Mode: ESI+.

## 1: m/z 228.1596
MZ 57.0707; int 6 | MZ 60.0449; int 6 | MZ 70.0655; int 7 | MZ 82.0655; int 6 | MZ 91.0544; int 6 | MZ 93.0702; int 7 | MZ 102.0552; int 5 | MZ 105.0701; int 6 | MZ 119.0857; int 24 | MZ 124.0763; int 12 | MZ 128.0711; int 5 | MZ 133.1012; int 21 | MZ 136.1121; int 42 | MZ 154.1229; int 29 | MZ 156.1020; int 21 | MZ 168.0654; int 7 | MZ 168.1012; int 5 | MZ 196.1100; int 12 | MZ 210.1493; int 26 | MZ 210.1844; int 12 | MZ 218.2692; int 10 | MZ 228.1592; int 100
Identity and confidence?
Likely formula C12H21NO3 ([M+H]+, ion C12H22NO3+). It comes off at 1.8 min.
Peak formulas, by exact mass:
228.1592 = C12H22NO3+ (precursor)
210.1493 = C12H20NO2+ (loss of H2O)
196.1100 = C11H16O3+•
156.1020 = C8H14NO2+ (loss of C4H8O)
154.1229 = C9H16NO+ (loss of C3H6O2)
136.1121 = C9H14N+ (loss of C3H8O3)
133.1012 = C10H13+ (loss of C2H9NO3)
128.0711 = C6H10NO2+
124.0763 = C7H10NO+
119.0857 = C9H11+
105.0701 = C8H9+
102.0552 = C4H8NO2+
93.0702 = C7H9+
91.0544 = C7H7+
82.0655 = C5H8N+
70.0655 = C4H8N+
60.0449 = C2H6NO+
57.0707 = C4H9+

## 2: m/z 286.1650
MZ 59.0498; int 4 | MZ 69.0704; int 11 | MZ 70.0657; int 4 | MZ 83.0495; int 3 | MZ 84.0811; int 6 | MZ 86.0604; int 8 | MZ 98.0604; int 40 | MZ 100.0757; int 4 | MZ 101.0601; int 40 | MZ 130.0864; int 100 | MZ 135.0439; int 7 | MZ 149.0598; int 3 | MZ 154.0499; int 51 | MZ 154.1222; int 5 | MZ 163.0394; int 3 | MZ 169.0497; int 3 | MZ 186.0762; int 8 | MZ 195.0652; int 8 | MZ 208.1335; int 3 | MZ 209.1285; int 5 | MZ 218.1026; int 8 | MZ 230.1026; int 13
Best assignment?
The ion is C14H24NO5+. It comes off at 2.1 min.
Peak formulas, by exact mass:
230.1026 = C10H16NO5+ (loss of C4H8)
218.1026 = C9H16NO5+ (loss of C5H8)
186.0762 = C8H12NO4+
154.1222 = C9H16NO+
154.0499 = C7H8NO3+
135.0439 = C8H7O2+
130.0864 = C6H12NO2+
101.0601 = C5H9O2+
100.0757 = C5H10NO+
98.0604 = C5H8NO+
86.0604 = C4H8NO+
84.0811 = C5H10N+
69.0704 = C5H9+
59.0498 = C3H7O+

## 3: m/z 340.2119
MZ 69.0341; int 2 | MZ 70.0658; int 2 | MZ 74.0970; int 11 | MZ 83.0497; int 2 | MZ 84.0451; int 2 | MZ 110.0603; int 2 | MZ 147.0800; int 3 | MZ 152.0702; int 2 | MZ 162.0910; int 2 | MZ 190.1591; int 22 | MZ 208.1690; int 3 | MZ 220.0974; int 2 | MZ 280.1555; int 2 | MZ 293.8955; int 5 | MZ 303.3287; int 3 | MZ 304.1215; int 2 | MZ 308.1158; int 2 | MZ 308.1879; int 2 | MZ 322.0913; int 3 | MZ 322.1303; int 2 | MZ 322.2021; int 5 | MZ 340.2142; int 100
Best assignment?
The ion is C18H30NO5+. It comes off at 2.2 min.
Peak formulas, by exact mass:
340.2142 = C18H30NO5+ (precursor)
322.2021 = C18H28NO4+ (loss of H2O)
280.1555 = C15H22NO4+ (loss of C3H8O)
190.1591 = C13H20N+
162.0910 = C10H12NO+
152.0702 = C8H10NO2+
147.0800 = C10H11O+
110.0603 = C6H8NO+
84.0451 = C4H6NO+
83.0497 = C5H7O+
74.0970 = C4H12N+
70.0658 = C4H8N+
69.0341 = C4H5O+

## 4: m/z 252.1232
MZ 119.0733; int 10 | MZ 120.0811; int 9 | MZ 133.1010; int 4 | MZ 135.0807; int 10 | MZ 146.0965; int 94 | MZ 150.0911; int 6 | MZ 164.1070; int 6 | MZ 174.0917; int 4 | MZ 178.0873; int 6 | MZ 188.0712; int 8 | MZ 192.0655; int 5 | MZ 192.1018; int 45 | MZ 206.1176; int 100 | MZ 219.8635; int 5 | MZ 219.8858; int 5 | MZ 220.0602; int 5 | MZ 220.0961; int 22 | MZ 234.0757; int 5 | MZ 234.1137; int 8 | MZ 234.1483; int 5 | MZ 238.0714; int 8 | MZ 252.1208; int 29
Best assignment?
Likely formula C13H17NO4 ([M+H]+, ion C13H18NO4+). It comes off at 2.3 min.
Peak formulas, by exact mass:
252.1208 = C13H18NO4+ (precursor)
234.1137 = C13H16NO3+ (loss of H2O)
206.1176 = C12H16NO2+ (loss of CH2O2)
192.1018 = C11H14NO2+ (loss of C2H4O2)
192.0655 = C10H10NO3+ (loss of C3H8O)
188.0712 = C11H10NO2+ (loss of C2H8O2)
178.0873 = C10H12NO2+ (loss of C3H6O2)
174.0917 = C11H12NO+ (loss of C2H6O3)
164.1070 = C10H14NO+ (loss of C3H4O3)
150.0911 = C9H12NO+
146.0965 = C10H12N+
135.0807 = C9H11O+
133.1010 = C10H13+
120.0811 = C8H10N+

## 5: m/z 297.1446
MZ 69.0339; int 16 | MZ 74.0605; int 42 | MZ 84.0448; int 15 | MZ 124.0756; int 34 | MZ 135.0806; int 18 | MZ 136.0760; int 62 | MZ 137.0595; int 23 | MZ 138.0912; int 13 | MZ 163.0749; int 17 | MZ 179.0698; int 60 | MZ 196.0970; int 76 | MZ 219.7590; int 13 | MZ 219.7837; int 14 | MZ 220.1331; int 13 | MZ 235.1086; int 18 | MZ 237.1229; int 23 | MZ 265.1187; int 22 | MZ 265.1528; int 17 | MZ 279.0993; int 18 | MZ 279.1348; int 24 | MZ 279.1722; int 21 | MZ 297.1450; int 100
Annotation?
Likely formula C14H20N2O5 ([M+H]+, ion C14H21N2O5+). Likely class: Carboxylic acids and derivatives. It comes off at 1.8 min.
Peak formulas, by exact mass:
297.1450 = C14H21N2O5+ (precursor)
279.1348 = C14H19N2O4+ (loss of H2O)
265.1187 = C13H17N2O4+ (loss of CH4O)
235.1086 = C12H15N2O3+ (loss of C2H6O2)
220.1331 = C13H18NO2+ (loss of CH3NO3)
196.0970 = C10H14NO3+
179.0698 = C10H11O3+
163.0749 = C10H11O2+
138.0912 = C8H12NO+
137.0595 = C8H9O2+
136.0760 = C8H10NO+
135.0806 = C9H11O+
124.0756 = C7H10NO+
84.0448 = C4H6NO+
74.0605 = C3H8NO+
69.0339 = C4H5O+

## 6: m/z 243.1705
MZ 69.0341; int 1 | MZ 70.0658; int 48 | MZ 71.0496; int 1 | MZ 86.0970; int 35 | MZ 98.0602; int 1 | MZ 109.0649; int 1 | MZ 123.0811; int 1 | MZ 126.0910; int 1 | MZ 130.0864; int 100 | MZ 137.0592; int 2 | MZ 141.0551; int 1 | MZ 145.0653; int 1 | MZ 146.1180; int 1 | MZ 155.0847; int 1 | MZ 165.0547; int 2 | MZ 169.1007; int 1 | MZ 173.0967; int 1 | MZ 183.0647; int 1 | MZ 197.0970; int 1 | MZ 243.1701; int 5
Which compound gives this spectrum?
Likely formula C12H22N2O3 ([M+H]+, ion C12H23N2O3+). It comes off at 2.4 min.
Peak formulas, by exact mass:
243.1701 = C12H23N2O3+ (precursor)
130.0864 = C6H12NO2+
86.0970 = C5H12N+
70.0658 = C4H8N+

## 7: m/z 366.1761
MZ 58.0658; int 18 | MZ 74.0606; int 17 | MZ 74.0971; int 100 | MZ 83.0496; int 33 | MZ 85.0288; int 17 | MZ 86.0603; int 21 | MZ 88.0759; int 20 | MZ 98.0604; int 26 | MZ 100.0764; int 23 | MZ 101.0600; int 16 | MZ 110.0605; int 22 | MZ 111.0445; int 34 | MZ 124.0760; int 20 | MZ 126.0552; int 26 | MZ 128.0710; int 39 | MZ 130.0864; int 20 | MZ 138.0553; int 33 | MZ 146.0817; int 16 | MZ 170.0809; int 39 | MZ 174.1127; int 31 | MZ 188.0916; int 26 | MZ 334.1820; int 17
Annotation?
Likely formula C15H27NO9 ([M+H]+, ion C15H28NO9+). It comes off at 1.9 min.
Peak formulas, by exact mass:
188.0916 = C8H14NO4+
174.1127 = C8H16NO3+
170.0809 = C8H12NO3+
146.0817 = C6H12NO3+
138.0553 = C7H8NO2+
130.0864 = C6H12NO2+
128.0710 = C6H10NO2+
126.0552 = C6H8NO2+
124.0760 = C7H10NO+
111.0445 = C6H7O2+
110.0605 = C6H8NO+
101.0600 = C5H9O2+
100.0764 = C5H10NO+
98.0604 = C5H8NO+
88.0759 = C4H10NO+
86.0603 = C4H8NO+
85.0288 = C4H5O2+
83.0496 = C5H7O+
74.0971 = C4H12N+
74.0606 = C3H8NO+
58.0658 = C3H8N+

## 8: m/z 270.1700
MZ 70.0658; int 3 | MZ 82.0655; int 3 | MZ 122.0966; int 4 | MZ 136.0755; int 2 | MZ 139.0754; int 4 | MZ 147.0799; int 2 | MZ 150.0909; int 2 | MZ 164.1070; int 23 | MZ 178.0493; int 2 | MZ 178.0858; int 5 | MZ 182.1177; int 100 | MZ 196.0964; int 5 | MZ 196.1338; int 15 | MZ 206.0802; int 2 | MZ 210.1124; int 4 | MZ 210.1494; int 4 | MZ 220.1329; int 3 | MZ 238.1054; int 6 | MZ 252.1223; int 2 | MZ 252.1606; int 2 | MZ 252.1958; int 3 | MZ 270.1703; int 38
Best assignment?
The ion is C14H24NO4+. It comes off at 1.9 min.
Peak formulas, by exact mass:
270.1703 = C14H24NO4+ (precursor)
210.1124 = C11H16NO3+ (loss of C3H8O)
196.1338 = C11H18NO2+ (loss of C3H6O2)
196.0964 = C10H14NO3+ (loss of C4H10O)
182.1177 = C10H16NO2+ (loss of C4H8O2)
164.1070 = C10H14NO+
139.0754 = C8H11O2+

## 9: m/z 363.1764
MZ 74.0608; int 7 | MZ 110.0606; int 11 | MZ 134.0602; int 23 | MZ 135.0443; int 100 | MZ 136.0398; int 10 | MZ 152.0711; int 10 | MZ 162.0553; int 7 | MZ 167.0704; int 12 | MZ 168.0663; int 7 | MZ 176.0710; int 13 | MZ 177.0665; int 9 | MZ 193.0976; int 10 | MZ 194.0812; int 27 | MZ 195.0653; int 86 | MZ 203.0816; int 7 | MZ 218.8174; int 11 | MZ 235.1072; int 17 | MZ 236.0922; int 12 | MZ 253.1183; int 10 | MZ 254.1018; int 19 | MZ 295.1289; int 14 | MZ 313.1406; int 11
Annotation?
Likely formula C15H26N2O8 ([M+H]+, ion C15H27N2O8+). It comes off at 1.6 min.
Peak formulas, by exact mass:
313.1406 = C14H21N2O6+ (loss of CH6O2)
295.1289 = C14H19N2O5+ (loss of CH8O3)
253.1183 = C12H17N2O4+
236.0922 = C12H14NO4+
195.0653 = C10H11O4+
194.0812 = C10H12NO3+
193.0976 = C10H13N2O2+
177.0665 = C9H9N2O2+
176.0710 = C10H10NO2+
168.0663 = C8H10NO3+
167.0704 = C9H11O3+
162.0553 = C9H8NO2+
152.0711 = C8H10NO2+
136.0398 = C7H6NO2+
135.0443 = C8H7O2+
134.0602 = C8H8NO+
110.0606 = C6H8NO+
74.0608 = C3H8NO+
Possible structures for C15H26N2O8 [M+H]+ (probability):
COC(=O)C1(OC)CC(O)C(NC(C)=O)C(C(NC(C)=O)C(C)O)O1 (in silico), p=14%
none of these, p=86%

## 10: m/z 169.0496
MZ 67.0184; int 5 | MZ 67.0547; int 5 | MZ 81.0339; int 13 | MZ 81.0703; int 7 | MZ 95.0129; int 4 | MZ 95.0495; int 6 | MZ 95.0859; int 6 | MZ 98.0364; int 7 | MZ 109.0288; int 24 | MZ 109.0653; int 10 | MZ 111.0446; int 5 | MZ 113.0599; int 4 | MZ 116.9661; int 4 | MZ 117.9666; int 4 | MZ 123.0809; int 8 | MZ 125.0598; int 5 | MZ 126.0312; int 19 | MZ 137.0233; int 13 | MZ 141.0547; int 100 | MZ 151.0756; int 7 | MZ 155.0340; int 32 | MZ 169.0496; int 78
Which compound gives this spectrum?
The ion is C8H9O4+. It comes off at 2.2 min.
Peak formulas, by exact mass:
169.0496 = C8H9O4+ (precursor)
155.0340 = C7H7O4+ (loss of CH2)
141.0547 = C7H9O3+ (loss of CO)
137.0233 = C7H5O3+ (loss of CH4O)
126.0312 = C6H6O3+•
125.0598 = C7H9O2+ (loss of CO2)
113.0599 = C6H9O2+ (loss of C2O2)
111.0446 = C6H7O2+ (loss of C2H2O2)
109.0288 = C6H5O2+ (loss of C2H4O2)
95.0495 = C6H7O+ (loss of C2H2O3)
95.0129 = C5H3O2+ (loss of C3H6O2)
81.0703 = C6H9+ (loss of C2O4)
81.0339 = C5H5O+ (loss of C3H4O3)
67.0547 = C5H7+
67.0184 = C4H3O+

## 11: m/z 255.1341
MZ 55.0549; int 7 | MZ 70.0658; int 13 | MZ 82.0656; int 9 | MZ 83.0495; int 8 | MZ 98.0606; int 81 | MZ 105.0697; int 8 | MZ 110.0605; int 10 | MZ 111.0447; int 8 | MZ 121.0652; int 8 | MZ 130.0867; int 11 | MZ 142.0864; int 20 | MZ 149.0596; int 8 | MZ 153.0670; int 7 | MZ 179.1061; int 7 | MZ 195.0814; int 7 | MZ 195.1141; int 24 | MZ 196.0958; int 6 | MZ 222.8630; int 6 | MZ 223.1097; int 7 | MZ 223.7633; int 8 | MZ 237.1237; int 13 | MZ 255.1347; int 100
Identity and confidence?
The ion is C12H19N2O4+. It comes off at 1.7 min.
Peak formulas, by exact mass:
255.1347 = C12H19N2O4+ (precursor)
237.1237 = C12H17N2O3+ (loss of H2O)
195.1141 = C10H15N2O2+ (loss of C2H4O2)
153.0670 = C7H9N2O2+
149.0596 = C9H9O2+
142.0864 = C7H12NO2+
130.0867 = C6H12NO2+
121.0652 = C8H9O+
111.0447 = C6H7O2+
110.0605 = C6H8NO+
105.0697 = C8H9+
98.0606 = C5H8NO+
83.0495 = C5H7O+
82.0656 = C5H8N+
70.0658 = C4H8N+
55.0549 = C4H7+
Possible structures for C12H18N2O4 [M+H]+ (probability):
COC(=O)C1CCCN1C(=O)C1CCCC(=O)N1, p=27%
none of these, p=73%

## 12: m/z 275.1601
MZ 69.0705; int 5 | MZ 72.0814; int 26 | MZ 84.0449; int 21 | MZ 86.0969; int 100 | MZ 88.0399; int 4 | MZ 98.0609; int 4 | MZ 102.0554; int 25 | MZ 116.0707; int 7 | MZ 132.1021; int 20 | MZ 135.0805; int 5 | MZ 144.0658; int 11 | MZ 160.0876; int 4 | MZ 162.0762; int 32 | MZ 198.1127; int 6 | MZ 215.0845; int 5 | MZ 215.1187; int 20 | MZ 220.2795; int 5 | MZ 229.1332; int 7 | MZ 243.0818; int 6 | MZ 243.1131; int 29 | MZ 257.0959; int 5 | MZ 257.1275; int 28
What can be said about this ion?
Likely formula C12H22N2O5 ([M+H]+, ion C12H23N2O5+). Likely class: Carboxylic acids and derivatives. It comes off at 1.9 min.
Peak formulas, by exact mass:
198.1127 = C10H16NO3+ (loss of C2H7NO2)
162.0762 = C6H12NO4+
144.0658 = C6H10NO3+
135.0805 = C9H11O+
132.1021 = C6H14NO2+
116.0707 = C5H10NO2+
102.0554 = C4H8NO2+
98.0609 = C5H8NO+
86.0969 = C5H12N+
84.0449 = C4H6NO+
72.0814 = C4H10N+
69.0705 = C5H9+

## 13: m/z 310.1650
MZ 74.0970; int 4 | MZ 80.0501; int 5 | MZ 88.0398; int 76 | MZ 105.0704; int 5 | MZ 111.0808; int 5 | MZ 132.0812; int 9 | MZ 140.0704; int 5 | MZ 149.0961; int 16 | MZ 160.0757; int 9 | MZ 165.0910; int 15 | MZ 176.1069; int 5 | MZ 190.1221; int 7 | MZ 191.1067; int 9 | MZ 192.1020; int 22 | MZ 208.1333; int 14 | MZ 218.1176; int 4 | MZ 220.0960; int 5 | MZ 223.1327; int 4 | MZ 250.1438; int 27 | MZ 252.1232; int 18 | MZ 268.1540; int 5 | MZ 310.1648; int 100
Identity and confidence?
The ion is C16H24NO5+. It comes off at 2.0 min.
Peak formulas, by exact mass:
310.1648 = C16H24NO5+ (precursor)
252.1232 = C13H18NO4+ (loss of C3H6O)
250.1438 = C14H20NO3+ (loss of C2H4O2)
223.1327 = C13H19O3+ (loss of C3H5NO2)
218.1176 = C13H16NO2+ (loss of C3H8O3)
208.1333 = C12H18NO2+
192.1020 = C11H14NO2+
191.1067 = C12H15O2+
176.1069 = C11H14NO+
165.0910 = C10H13O2+
160.0757 = C10H10NO+
149.0961 = C10H13O+
140.0704 = C7H10NO2+
132.0812 = C9H10N+
111.0808 = C7H11O+
105.0704 = C8H9+
88.0398 = C3H6NO2+
80.0501 = C5H6N+
74.0970 = C4H12N+

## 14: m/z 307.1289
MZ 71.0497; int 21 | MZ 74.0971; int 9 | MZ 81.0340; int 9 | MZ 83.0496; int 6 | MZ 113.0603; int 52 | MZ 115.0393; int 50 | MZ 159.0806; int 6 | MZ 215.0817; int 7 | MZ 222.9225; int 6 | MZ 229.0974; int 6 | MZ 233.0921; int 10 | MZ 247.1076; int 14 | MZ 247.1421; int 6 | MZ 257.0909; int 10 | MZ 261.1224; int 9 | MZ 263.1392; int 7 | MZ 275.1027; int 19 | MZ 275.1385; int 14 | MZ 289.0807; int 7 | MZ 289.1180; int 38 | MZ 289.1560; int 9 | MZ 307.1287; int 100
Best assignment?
The ion is C15H19N2O5+. It comes off at 1.9 min.
Peak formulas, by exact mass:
307.1287 = C15H19N2O5+ (precursor)
275.1027 = C14H15N2O4+ (loss of CH4O)
263.1392 = C14H19N2O3+ (loss of CO2)
247.1076 = C13H15N2O3+ (loss of C2H4O2)
233.0921 = C12H13N2O3+ (loss of C3H6O2)
229.0974 = C13H13N2O2+ (loss of C2H6O3)
215.0817 = C12H11N2O2+ (loss of C3H8O3)
159.0806 = C11H11O+
115.0393 = C5H7O3+
113.0603 = C6H9O2+
83.0496 = C5H7O+
81.0340 = C5H5O+
74.0971 = C4H12N+
71.0497 = C4H7O+

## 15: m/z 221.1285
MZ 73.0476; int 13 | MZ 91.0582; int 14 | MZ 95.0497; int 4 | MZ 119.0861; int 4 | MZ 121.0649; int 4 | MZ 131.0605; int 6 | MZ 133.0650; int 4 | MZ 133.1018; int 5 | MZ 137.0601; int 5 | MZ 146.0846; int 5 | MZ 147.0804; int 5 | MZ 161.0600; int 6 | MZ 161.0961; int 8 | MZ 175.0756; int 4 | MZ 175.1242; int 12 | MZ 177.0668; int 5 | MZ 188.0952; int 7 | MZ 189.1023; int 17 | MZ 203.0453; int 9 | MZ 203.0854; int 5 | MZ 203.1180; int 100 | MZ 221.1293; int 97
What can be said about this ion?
Likely formula C12H16N2O2 ([M+H]+, ion C12H17N2O2+). It comes off at 1.9 min.
Peak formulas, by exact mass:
221.1293 = C12H17N2O2+ (precursor)
203.1180 = C12H15N2O+ (loss of H2O)
189.1023 = C11H13N2O+ (loss of CH4O)
177.0668 = C9H9N2O2+ (loss of C3H8)
175.1242 = C11H15N2+ (loss of CH2O2)
175.0756 = C11H11O2+ (loss of CH6N2)
161.0961 = C11H13O+ (loss of CH4N2O)
161.0600 = C10H9O2+ (loss of C2H8N2)
147.0804 = C10H11O+ (loss of C2H6N2O)
137.0601 = C8H9O2+ (loss of C4H8N2)
133.1018 = C10H13+ (loss of C2H4N2O2)
133.0650 = C9H9O+ (loss of C3H8N2O)
131.0605 = C8H7N2+ (loss of C4H10O2)
121.0649 = C8H9O+

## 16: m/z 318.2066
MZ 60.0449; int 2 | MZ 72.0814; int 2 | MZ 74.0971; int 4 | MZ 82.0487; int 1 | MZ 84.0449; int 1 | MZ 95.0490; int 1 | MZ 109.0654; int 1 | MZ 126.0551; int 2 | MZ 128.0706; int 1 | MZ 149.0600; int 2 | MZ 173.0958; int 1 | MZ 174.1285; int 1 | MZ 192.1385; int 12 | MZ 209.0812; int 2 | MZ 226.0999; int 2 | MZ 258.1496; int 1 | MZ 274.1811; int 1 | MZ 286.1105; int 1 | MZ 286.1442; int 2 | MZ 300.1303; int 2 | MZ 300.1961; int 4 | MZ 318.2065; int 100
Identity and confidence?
The ion is C19H28NO3+. It comes off at 2.4 min.
Peak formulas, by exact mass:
318.2065 = C19H28NO3+ (precursor)
300.1961 = C19H26NO2+ (loss of H2O)
274.1811 = C17H24NO2+ (loss of C2H4O)
258.1496 = C16H20NO2+ (loss of C3H8O)
192.1385 = C12H18NO+
174.1285 = C12H16N+
173.0958 = C12H13O+
149.0600 = C9H9O2+
128.0706 = C6H10NO2+
126.0551 = C6H8NO2+
109.0654 = C7H9O+
95.0490 = C6H7O+
84.0449 = C4H6NO+
74.0971 = C4H12N+
72.0814 = C4H10N+
60.0449 = C2H6NO+

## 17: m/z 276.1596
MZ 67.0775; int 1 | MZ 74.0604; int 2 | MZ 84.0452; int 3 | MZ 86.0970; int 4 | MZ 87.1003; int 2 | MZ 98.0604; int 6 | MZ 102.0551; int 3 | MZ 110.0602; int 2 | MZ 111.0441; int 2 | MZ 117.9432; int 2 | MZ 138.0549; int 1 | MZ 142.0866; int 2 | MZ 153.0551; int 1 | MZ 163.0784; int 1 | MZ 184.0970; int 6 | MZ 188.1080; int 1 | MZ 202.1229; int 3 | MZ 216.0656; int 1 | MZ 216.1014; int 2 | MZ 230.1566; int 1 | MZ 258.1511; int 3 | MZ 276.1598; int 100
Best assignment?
The ion is C16H22NO3+. It comes off at 1.9 min.
Peak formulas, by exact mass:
276.1598 = C16H22NO3+ (precursor)
202.1229 = C13H16NO+ (loss of C3H6O2)
188.1080 = C12H14NO+ (loss of C4H8O2)
184.0970 = C9H14NO3+ (loss of C7H8)
153.0551 = C8H9O3+
142.0866 = C7H12NO2+
138.0549 = C7H8NO2+
111.0441 = C6H7O2+
110.0602 = C6H8NO+
102.0551 = C4H8NO2+
98.0604 = C5H8NO+
86.0970 = C5H12N+
84.0452 = C4H6NO+
74.0604 = C3H8NO+

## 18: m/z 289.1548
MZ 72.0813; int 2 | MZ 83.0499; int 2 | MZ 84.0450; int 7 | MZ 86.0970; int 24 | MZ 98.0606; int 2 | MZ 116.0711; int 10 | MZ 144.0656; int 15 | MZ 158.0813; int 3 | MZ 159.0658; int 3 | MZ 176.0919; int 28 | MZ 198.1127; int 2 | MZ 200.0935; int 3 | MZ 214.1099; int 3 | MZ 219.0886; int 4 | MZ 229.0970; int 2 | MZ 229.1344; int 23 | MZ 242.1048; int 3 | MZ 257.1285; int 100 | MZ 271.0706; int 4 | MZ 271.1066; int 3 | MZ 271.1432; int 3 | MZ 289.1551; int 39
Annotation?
Ion formula probably C16H21N2O3+. This ion alone may not settle the call. It comes off at 2.3 min.
Peak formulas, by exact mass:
289.1551 = C16H21N2O3+ (precursor)
257.1285 = C15H17N2O2+ (loss of CH4O)
229.1344 = C14H17N2O+ (loss of C2H4O2)
144.0656 = C6H10NO3+
116.0711 = C5H10NO2+
86.0970 = C5H12N+
84.0450 = C4H6NO+

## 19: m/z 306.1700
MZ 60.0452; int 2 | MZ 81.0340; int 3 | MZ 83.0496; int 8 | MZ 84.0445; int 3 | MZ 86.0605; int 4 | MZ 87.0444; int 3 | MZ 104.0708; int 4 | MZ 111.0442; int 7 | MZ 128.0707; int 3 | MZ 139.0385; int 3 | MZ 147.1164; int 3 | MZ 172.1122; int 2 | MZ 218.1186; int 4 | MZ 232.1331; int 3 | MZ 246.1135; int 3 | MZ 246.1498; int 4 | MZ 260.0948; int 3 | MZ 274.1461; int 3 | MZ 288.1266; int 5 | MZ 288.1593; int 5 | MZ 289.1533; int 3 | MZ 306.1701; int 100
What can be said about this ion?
The ion is C17H24NO4+. It comes off at 1.8 min.
Peak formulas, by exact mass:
306.1701 = C17H24NO4+ (precursor)
288.1593 = C17H22NO3+ (loss of H2O)
246.1498 = C15H20NO2+ (loss of C2H4O2)
246.1135 = C14H16NO3+ (loss of C3H8O)
232.1331 = C14H18NO2+ (loss of C3H6O2)
218.1186 = C13H16NO2+ (loss of C4H8O2)
172.1122 = C12H14N+
147.1164 = C11H15+
139.0385 = C7H7O3+
128.0707 = C6H10NO2+
111.0442 = C6H7O2+
104.0708 = C4H10NO2+
87.0444 = C4H7O2+
86.0605 = C4H8NO+
84.0445 = C4H6NO+
83.0496 = C5H7O+
81.0340 = C5H5O+
60.0452 = C2H6NO+

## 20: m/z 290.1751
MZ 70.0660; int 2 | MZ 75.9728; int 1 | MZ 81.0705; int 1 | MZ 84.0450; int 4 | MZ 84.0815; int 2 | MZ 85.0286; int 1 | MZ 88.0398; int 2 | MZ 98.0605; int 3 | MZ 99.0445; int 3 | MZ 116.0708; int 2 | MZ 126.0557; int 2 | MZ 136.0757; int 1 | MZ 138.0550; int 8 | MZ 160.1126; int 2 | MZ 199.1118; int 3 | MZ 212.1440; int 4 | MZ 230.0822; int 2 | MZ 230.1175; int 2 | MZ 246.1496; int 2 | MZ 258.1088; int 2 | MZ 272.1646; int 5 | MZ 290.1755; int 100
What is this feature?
The ion is C17H24NO3+. It comes off at 2.2 min.
Peak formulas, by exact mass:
290.1755 = C17H24NO3+ (precursor)
272.1646 = C17H22NO2+ (loss of H2O)
246.1496 = C15H20NO2+ (loss of C2H4O)
230.1175 = C14H16NO2+ (loss of C3H8O)
212.1440 = C15H18N+ (loss of C2H6O3)
199.1118 = C14H15O+ (loss of C3H9NO2)
160.1126 = C11H14N+
138.0550 = C7H8NO2+
136.0757 = C8H10NO+
126.0557 = C6H8NO2+
116.0708 = C5H10NO2+
99.0445 = C5H7O2+
98.0605 = C5H8NO+
88.0398 = C3H6NO2+
85.0286 = C4H5O2+
84.0815 = C5H10N+
84.0450 = C4H6NO+
81.0705 = C6H9+
70.0660 = C4H8N+

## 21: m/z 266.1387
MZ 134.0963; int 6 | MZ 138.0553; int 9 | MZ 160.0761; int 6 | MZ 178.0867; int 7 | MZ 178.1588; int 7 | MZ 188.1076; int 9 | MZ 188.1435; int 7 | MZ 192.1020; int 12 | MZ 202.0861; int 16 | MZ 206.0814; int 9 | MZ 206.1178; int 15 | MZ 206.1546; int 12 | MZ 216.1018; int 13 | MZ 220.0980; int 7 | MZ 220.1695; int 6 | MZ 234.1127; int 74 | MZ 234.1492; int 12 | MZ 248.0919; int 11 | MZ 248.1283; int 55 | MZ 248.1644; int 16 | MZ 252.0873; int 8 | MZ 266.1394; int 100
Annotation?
The ion is C14H20NO4+. It comes off at 2.3 min.
Peak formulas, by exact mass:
266.1394 = C14H20NO4+ (precursor)
248.1283 = C14H18NO3+ (loss of H2O)
234.1127 = C13H16NO3+ (loss of CH4O)
220.0980 = C12H14NO3+ (loss of C2H6O)
216.1018 = C13H14NO2+ (loss of CH6O2)
206.1178 = C12H16NO2+ (loss of C2H4O2)
206.0814 = C11H12NO3+ (loss of C3H8O)
202.0861 = C12H12NO2+ (loss of C2H8O2)
192.1020 = C11H14NO2+ (loss of C3H6O2)
188.1435 = C13H18N+ (loss of CH2O4)
188.1076 = C12H14NO+ (loss of C2H6O3)
178.1588 = C12H20N+ (loss of C2O4)
178.0867 = C10H12NO2+ (loss of C4H8O2)
160.0761 = C10H10NO+
138.0553 = C7H8NO2+
134.0963 = C9H12N+

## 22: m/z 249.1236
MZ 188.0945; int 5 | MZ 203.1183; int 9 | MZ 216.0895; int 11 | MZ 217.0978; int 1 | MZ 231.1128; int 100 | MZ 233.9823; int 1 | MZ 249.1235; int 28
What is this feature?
The ion is C13H17N2O3+. It comes off at 1.8 min.
Peak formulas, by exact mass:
249.1235 = C13H17N2O3+ (precursor)
231.1128 = C13H15N2O2+ (loss of H2O)
216.0895 = C12H12N2O2+•
203.1183 = C12H15N2O+ (loss of CH2O2)

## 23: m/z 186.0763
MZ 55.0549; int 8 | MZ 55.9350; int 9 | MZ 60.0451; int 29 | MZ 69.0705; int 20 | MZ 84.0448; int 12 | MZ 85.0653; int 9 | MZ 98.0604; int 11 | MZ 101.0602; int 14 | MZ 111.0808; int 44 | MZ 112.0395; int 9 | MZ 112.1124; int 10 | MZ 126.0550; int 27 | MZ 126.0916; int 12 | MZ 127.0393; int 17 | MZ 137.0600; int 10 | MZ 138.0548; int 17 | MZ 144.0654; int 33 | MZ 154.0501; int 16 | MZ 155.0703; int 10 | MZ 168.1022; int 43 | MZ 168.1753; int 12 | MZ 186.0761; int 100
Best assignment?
The ion is C8H12NO4+. It comes off at 1.8 min.
Peak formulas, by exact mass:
186.0761 = C8H12NO4+ (precursor)
154.0501 = C7H8NO3+ (loss of CH4O)
144.0654 = C6H10NO3+ (loss of C2H2O)
138.0548 = C7H8NO2+ (loss of CH4O2)
127.0393 = C6H7O3+ (loss of C2H5NO)
126.0550 = C6H8NO2+ (loss of C2H4O2)
112.0395 = C5H6NO2+ (loss of C3H6O2)
111.0808 = C7H11O+ (loss of CHNO3)
101.0602 = C5H9O2+ (loss of C3H3NO2)
98.0604 = C5H8NO+ (loss of C3H4O3)
85.0653 = C5H9O+
84.0448 = C4H6NO+
69.0705 = C5H9+
60.0451 = C2H6NO+
55.0549 = C4H7+

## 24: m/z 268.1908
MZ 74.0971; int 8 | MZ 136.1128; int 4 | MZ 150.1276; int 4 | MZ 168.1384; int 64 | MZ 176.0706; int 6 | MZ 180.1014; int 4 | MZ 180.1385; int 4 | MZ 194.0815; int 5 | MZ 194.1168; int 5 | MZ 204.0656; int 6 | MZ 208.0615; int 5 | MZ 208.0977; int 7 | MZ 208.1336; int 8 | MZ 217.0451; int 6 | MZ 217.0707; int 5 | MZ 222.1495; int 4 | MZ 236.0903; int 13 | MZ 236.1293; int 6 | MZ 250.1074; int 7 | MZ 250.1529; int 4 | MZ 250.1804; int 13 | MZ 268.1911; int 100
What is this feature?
The ion is C15H26NO3+. It comes off at 2.0 min.
Peak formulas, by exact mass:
268.1911 = C15H26NO3+ (precursor)
250.1804 = C15H24NO2+ (loss of H2O)
222.1495 = C13H20NO2+ (loss of C2H6O)
208.1336 = C12H18NO2+ (loss of C3H8O)
180.1385 = C11H18NO+ (loss of C4H8O2)
180.1014 = C10H14NO2+ (loss of C5H12O)
168.1384 = C10H18NO+
150.1276 = C10H16N+
136.1128 = C9H14N+
74.0971 = C4H12N+

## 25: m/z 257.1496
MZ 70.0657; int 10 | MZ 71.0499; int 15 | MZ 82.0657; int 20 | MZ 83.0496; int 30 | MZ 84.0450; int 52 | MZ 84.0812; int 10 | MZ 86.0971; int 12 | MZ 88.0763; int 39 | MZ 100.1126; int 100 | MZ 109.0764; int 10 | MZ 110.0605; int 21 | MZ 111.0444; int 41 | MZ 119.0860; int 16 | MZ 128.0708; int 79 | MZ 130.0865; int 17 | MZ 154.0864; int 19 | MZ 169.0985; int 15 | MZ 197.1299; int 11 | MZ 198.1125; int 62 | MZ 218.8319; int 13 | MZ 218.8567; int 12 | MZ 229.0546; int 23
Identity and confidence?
The ion is C12H21N2O4+. It comes off at 2.3 min.
Peak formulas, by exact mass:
198.1125 = C10H16NO3+ (loss of C2H5NO)
197.1299 = C10H17N2O2+ (loss of C2H4O2)
169.0985 = C8H13N2O2+ (loss of C4H8O2)
154.0864 = C8H12NO2+
130.0865 = C6H12NO2+
128.0708 = C6H10NO2+
119.0860 = C9H11+
111.0444 = C6H7O2+
110.0605 = C6H8NO+
109.0764 = C6H9N2+
100.1126 = C6H14N+
88.0763 = C4H10NO+
86.0971 = C5H12N+
84.0812 = C5H10N+
84.0450 = C4H6NO+
83.0496 = C5H7O+
82.0657 = C5H8N+
71.0499 = C4H7O+
70.0657 = C4H8N+

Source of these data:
Source given for the study: environmental samples
MS platform: Q Exactive HF
Preparation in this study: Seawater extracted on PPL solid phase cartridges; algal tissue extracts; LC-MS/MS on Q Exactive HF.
Extract: PPL solid phase extraction
Material: seawater dissolved organic matter
Water position: Mid_water
Setting: kelp forest site 1
Data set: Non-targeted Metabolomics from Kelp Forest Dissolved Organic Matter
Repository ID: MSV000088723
